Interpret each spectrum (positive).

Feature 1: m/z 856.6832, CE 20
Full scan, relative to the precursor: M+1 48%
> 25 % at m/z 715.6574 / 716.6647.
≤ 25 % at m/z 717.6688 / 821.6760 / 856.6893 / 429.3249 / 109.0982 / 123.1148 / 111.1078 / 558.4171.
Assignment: Ion C49H95NO8P+, likely [M+H]+ of C49H94NO8P; structure open. (p = 0.96). Retention 6.5 min.
Fragment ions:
  715.6574 C47H87O4+
  716.6647 C43H91NO4P+
  856.6893 C49H95NO8P+ precursor

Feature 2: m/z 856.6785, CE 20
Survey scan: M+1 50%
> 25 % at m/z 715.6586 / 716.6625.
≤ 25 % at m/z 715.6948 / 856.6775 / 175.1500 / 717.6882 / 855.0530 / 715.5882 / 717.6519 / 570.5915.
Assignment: PE 44:2, C49H94NO8P, [M+H]+; phosphatidylethanolamine by its class-specific fragments. Only the total of carbons and double bonds is known. Retention 6.5 min.
Fragment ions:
  175.1500 C13H19+
  570.5915 C40H76N+
  715.6586 C47H87O4+
  717.6519 C43H90O5P+
  856.6775 C49H95NO8P+ precursor

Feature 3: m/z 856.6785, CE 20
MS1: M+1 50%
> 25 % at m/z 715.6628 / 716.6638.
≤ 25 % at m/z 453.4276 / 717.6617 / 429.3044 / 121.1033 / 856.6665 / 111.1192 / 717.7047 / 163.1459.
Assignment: phosphatidylethanolamine; PE 44:2; C49H94NO8P; [M+H]+. Retention 6.5 min.
Fragment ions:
  453.4276 C29H57O3+
  715.6628 C47H87O4+
  716.6638 C43H91NO4P+

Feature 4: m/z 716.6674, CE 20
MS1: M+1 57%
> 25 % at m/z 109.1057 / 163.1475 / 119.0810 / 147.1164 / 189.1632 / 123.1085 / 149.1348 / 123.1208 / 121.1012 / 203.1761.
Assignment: No confident match or formula. Retention 6.8 min.

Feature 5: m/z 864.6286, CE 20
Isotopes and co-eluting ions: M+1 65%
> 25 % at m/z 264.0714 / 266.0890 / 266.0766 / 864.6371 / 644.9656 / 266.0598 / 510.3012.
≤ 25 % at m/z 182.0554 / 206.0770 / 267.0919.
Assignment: No confident match or formula. Retention 6.9 min.

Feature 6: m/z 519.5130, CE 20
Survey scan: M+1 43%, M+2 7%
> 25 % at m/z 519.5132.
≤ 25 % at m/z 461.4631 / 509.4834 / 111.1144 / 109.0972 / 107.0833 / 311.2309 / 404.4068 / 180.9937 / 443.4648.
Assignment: No annotation. Retention 7.0 min.

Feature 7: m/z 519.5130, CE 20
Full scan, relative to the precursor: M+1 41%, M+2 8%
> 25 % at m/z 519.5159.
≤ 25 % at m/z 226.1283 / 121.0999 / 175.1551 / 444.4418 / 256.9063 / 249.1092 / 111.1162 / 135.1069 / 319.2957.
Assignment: Not annotated. Retention 7.0 min.

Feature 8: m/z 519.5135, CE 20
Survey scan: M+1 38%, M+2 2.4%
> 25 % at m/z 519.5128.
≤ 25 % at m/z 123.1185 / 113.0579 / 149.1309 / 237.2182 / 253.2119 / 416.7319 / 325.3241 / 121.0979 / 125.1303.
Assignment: Unassigned. Retention 7.0 min.

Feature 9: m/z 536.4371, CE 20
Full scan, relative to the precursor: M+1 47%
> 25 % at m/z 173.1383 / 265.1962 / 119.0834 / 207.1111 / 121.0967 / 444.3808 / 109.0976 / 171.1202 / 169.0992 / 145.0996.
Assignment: Not annotated. Retention 7.3 min.

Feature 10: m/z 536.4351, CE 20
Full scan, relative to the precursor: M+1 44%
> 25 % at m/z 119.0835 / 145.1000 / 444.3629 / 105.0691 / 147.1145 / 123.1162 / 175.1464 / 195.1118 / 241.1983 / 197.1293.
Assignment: Unknown. Retention 7.4 min.

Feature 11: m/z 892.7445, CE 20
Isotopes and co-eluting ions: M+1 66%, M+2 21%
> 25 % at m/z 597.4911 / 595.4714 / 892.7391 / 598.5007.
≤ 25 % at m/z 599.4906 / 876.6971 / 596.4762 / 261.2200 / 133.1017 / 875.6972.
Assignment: Composition C57H98NO6+; not identified further. Likely class: Glycerolipids. (p = 0.99). Retention 7.4 min.
Fragment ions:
  133.1017 C10H13+
  261.2200 C18H29O+
  595.4714 C39H63O4+
  597.4911 C39H65O4+
  598.5007 C35H68NO6+
  892.7391 C57H98NO6+ precursor

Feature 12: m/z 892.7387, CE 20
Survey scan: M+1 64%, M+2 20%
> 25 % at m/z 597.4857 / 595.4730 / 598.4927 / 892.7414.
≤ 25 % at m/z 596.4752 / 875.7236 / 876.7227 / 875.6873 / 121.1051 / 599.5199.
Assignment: triacylglycerol; TG 54:8; C57H94O6; [M+NH4]+. Retention 7.4 min.
Fragment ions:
  595.4730 C39H63O4+
  597.4857 C39H65O4+
  892.7414 C57H98NO6+ precursor

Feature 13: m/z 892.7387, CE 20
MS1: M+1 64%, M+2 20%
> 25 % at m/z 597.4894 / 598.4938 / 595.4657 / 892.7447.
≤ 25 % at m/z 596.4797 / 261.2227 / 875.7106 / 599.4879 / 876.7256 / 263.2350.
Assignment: Level 3: TG 54:8 | C57H94O6 | [M+NH4]+. Retention 7.4 min.
Fragment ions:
  261.2227 C18H29O+
  263.2350 C18H31O+
  595.4657 C39H63O4+
  597.4894 C39H65O4+
  875.7106 C57H95O6+ loss of NH3
  892.7447 C57H98NO6+ precursor

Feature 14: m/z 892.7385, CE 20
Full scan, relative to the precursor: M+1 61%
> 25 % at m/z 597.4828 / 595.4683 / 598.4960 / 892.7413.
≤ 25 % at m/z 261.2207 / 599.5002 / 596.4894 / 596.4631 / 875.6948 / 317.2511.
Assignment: triacylglycerol; TG 54:8; C57H94O6; [M+NH4]+. Retention 7.4 min.
Fragment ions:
  261.2207 C18H29O+
  317.2511 C21H33O2+
  595.4683 C39H63O4+
  596.4631 C38H62NO4+
  596.4894 C35H66NO6+
  597.4828 C39H65O4+
  892.7413 C57H98NO6+ precursor

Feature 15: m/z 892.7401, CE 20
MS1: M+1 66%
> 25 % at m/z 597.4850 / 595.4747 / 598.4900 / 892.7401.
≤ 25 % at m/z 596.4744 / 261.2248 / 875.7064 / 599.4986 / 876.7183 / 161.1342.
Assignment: Lipid: TG 54:8 (C57H94O6, [M+NH4]+). Retention 7.4 min.
Fragment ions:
  161.1342 C12H17+
  595.4747 C39H63O4+
  597.4850 C39H65O4+
  599.4986 C39H67O4+
  875.7064 C57H95O6+ loss of NH3
  892.7401 C57H98NO6+ precursor

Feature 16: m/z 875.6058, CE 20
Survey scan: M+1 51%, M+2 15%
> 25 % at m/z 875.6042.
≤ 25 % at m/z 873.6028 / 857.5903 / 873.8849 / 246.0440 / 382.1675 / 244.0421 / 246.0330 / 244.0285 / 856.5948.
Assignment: Unassigned. Retention 7.4 min.

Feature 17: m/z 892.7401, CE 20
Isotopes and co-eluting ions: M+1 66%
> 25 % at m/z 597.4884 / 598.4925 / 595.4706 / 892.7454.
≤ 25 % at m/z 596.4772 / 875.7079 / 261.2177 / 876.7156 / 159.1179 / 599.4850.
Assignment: triacylglycerol; TG 54:8; C57H94O6; [M+NH4]+. Retention 7.4 min.
Fragment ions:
  159.1179 C12H15+
  595.4706 C39H63O4+
  597.4884 C39H65O4+
  875.7079 C57H95O6+ loss of NH3
  876.7156 C56H94NO6+ loss of CH4
  892.7454 C57H98NO6+ precursor

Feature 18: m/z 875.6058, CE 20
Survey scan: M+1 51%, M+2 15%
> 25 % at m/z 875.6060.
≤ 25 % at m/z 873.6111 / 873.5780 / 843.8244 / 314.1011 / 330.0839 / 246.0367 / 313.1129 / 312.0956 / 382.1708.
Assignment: Not annotated. Retention 7.5 min.

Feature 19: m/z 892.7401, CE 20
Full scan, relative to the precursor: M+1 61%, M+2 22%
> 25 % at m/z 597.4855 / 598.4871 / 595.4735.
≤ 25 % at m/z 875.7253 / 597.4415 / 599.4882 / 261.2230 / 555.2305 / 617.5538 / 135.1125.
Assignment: Composition C57H98NO6+; not identified further. Likely class: Glycerolipids. (p = 0.99). Retention 7.5 min.
Fragment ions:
  261.2230 C18H29O+
  595.4735 C39H63O4+
  597.4855 C39H65O4+
  617.5538 C40H73O4+

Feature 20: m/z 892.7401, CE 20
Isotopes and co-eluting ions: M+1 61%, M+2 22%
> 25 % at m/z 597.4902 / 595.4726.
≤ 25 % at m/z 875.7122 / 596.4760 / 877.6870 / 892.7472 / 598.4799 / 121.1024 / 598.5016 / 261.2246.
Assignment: [M+NH4]+ of TG 54:8, C57H94O6 (rule-based lipid annotation). Retention 7.5 min.
Fragment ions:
  595.4726 C39H63O4+
  597.4902 C39H65O4+
  598.4799 C38H64NO4+
  598.5016 C35H68NO6+
  875.7122 C57H95O6+ loss of NH3
  892.7472 C57H98NO6+ precursor

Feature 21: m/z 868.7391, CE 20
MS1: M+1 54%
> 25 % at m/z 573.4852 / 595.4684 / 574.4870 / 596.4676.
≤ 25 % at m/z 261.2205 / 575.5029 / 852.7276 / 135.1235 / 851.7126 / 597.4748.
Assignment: Composition C55H98NO6+; not identified further. Likely class: Glycerolipids. (p = 1.00). Retention 7.6 min.
Fragment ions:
  261.2205 C18H29O+
  573.4852 C37H65O4+
  575.5029 C37H67O4+
  595.4684 C39H63O4+
  596.4676 C38H62NO4+
  851.7126 C55H95O6+ loss of NH3

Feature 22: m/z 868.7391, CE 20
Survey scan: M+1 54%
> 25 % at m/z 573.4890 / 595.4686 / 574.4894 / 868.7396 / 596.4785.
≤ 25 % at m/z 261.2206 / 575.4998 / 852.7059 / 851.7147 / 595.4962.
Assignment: Composition C55H98NO6+; not identified further. Likely class: Glycerolipids. (p = 1.00). Retention 7.6 min.
Fragment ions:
  261.2206 C18H29O+
  573.4890 C37H65O4+
  575.4998 C37H67O4+
  595.4686 C39H63O4+
  595.4962 C36H67O6+
  851.7147 C55H95O6+ loss of NH3
  852.7059 C54H94NO6+ loss of CH4
  868.7396 C55H98NO6+ precursor

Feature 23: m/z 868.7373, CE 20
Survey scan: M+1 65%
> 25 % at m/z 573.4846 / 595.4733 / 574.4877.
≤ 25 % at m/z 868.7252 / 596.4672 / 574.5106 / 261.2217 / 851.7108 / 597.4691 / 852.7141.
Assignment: Composition C55H98NO6+; not identified further. (p = 1.00). Retention 7.6 min.
Fragment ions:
  261.2217 C18H29O+
  573.4846 C37H65O4+
  595.4733 C39H63O4+
  596.4672 C38H62NO4+
  851.7108 C55H95O6+ loss of NH3
  852.7141 C54H94NO6+ loss of CH4

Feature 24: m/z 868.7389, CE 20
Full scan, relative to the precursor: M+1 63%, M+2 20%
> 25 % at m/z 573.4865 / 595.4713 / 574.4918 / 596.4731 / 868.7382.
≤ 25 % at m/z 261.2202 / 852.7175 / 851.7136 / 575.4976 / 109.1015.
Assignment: Composition C55H98NO6+; not identified further. Likely class: Glycerolipids. (p = 1.00). Retention 7.7 min.
Fragment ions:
  109.1015 C8H13+
  261.2202 C18H29O+
  573.4865 C37H65O4+
  595.4713 C39H63O4+
  851.7136 C55H95O6+ loss of NH3
  868.7382 C55H98NO6+ precursor

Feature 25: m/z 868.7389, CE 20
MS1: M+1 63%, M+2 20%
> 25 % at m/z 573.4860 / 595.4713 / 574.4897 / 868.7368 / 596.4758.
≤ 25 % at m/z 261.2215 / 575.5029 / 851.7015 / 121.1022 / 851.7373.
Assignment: triacylglycerol; TG 52:6; C55H94O6; [M+NH4]+. Retention 7.7 min.
Fragment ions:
  261.2215 C18H29O+
  573.4860 C37H65O4+
  575.5029 C37H67O4+
  595.4713 C39H63O4+
  868.7368 C55H98NO6+ precursor

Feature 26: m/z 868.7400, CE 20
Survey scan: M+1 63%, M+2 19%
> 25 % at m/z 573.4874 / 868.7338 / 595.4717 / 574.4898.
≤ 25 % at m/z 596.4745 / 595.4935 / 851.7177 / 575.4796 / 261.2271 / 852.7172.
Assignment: triacylglycerol; TG 52:6; C55H94O6; [M+NH4]+. Retention 7.7 min.
Fragment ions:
  573.4874 C37H65O4+
  595.4717 C39H63O4+
  595.4935 C36H67O6+
  851.7177 C55H95O6+ loss of NH3
  868.7338 C55H98NO6+ precursor

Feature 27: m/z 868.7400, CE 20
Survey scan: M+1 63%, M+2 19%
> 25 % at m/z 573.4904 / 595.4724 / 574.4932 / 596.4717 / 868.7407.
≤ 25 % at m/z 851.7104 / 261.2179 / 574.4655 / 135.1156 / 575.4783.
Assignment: Composition C55H98NO6+; not identified further. Likely class: Glycerolipids. (p = 1.00). Retention 7.7 min.
Fragment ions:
  135.1156 C10H15+
  573.4904 C37H65O4+
  595.4724 C39H63O4+
  596.4717 C38H62NO4+
  851.7104 C55H95O6+ loss of NH3
  868.7407 C55H98NO6+ precursor

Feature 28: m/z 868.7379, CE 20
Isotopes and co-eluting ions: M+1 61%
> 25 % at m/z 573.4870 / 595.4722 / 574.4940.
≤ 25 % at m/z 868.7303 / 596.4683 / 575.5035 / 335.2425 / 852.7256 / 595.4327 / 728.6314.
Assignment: Composition C55H98NO6+; not identified further. Likely class: Glycerolipids. (p = 0.99). Retention 7.7 min.
Fragment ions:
  335.2425 C17H35O6+
  573.4870 C37H65O4+
  575.5035 C37H67O4+
  595.4722 C39H63O4+
  596.4683 C38H62NO4+
  868.7303 C55H98NO6+ precursor

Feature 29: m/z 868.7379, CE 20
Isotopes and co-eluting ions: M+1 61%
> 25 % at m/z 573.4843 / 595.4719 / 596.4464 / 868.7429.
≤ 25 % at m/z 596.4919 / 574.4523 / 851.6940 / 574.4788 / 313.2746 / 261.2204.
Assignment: Composition C55H98NO6+; not identified further. (p = 0.97). Retention 7.7 min.
Fragment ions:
  261.2204 C18H29O+
  313.2746 C19H37O3+
  573.4843 C37H65O4+
  574.4523 C35H60NO5+
  574.4788 C36H64NO4+
  595.4719 C39H63O4+
  596.4919 C35H66NO6+
  868.7429 C55H98NO6+ precursor

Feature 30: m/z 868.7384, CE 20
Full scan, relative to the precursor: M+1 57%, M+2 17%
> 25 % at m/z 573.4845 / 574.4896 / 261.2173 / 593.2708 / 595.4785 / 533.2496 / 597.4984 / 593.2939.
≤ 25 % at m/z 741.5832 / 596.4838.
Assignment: Composition C55H98NO6+; not identified further. (p = 0.95). Retention 7.7 min.
Fragment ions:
  573.4845 C37H65O4+
  574.4896 C36H64NO4+

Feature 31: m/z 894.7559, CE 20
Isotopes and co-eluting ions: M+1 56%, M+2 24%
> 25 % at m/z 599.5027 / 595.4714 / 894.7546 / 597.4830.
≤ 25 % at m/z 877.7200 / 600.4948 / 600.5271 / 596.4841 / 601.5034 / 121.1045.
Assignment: [M+NH4]+ of TG 54:7, C57H96O6 (rule-based lipid annotation). Sum composition; the individual chains are not resolved. Retention 7.7 min.
Fragment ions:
  595.4714 C39H63O4+
  596.4841 C35H66NO6+
  597.4830 C39H65O4+
  599.5027 C39H67O4+
  600.4948 C38H66NO4+
  877.7200 C57H97O6+ loss of NH3
  894.7546 C57H100NO6+ precursor

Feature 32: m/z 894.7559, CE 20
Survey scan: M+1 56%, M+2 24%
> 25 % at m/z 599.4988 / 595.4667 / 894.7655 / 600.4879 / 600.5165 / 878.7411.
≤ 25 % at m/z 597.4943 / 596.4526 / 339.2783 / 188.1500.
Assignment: Composition C57H100NO6+; not identified further. (p = 0.91). Retention 7.8 min.
Fragment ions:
  595.4667 C39H63O4+
  599.4988 C39H67O4+
  600.5165 C35H70NO6+

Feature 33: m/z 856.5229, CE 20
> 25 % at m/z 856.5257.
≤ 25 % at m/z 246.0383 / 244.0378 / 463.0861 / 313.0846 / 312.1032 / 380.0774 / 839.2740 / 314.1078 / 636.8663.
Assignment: Unassigned. Retention 7.8 min.

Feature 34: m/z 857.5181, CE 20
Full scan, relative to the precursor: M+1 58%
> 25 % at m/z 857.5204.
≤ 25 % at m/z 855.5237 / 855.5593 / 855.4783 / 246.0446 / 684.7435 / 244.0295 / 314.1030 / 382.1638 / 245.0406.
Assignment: No confident match or formula. Retention 7.9 min.

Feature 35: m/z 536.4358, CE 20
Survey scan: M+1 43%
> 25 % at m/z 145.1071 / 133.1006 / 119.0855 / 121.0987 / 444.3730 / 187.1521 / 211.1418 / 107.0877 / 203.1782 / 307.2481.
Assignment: Unknown. Retention 7.9 min.

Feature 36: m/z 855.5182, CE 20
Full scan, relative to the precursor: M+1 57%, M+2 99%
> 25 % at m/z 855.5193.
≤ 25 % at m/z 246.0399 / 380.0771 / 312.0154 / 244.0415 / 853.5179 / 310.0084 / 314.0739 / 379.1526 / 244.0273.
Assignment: Not annotated. Retention 7.9 min.

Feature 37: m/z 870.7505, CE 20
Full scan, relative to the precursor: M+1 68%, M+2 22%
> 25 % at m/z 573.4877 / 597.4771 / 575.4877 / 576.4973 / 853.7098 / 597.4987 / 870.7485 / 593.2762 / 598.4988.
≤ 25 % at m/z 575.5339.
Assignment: Composition C55H100NO6+; not identified further. (p = 0.92). Retention 7.9 min.
Fragment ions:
  573.4877 C37H65O4+
  575.5339 C38H71O3+
  576.4973 C36H66NO4+
  598.4988 C35H68NO6+
  870.7485 C55H100NO6+ precursor

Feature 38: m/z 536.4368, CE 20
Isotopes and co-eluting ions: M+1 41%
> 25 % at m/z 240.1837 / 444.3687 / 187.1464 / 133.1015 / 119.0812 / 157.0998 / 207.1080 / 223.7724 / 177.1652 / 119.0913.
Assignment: Unknown. Retention 7.9 min.

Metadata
Listed for the study as a whole: Oryza sativa, blank sample, Lactuca sativa var. capitata, Allium cepa
Mass spectrometer: Waters Xevo G2 Q-Tof
Run details: growth med: soil (promix and vermiculite); organism: Cucurbita maxima; cultivar: Tsurunashiyakko; tissue: leaf, stem
Data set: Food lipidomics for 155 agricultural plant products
